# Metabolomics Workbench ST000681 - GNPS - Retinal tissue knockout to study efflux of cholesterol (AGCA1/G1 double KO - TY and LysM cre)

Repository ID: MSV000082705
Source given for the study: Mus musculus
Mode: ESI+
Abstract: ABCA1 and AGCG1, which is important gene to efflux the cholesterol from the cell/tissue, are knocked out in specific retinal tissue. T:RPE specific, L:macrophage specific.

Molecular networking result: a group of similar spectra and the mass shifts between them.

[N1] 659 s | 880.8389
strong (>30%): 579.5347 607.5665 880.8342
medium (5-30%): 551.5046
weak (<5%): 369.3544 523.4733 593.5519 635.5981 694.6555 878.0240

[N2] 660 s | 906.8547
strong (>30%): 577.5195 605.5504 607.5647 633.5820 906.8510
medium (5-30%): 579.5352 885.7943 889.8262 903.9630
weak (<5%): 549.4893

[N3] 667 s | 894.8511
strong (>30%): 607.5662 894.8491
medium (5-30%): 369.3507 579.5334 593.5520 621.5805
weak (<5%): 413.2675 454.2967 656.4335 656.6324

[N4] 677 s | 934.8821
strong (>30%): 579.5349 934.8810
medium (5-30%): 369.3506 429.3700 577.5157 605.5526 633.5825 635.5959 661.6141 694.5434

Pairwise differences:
N1 to N3: +14.0121, +CH2
N1 to N2: +26.0157, +C2H2
N1 to N4: +54.0432, +C4H6

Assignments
N3: [M+NH4]+ of TG 53:0, C56H108O6 (rule-based lipid annotation).
N1: Lipid: TG 52:0 (C55H106O6, [M+NH4]+). Sum composition; the individual chains are not resolved.
N2: Lipid: TG 54:1 (C57H108O6, [M+NH4]+). Sum composition; the individual chains are not resolved.
N4: [M+NH4]+ of TG 56:1, C59H112O6 (rule-based lipid annotation). Sum composition; the individual chains are not resolved.
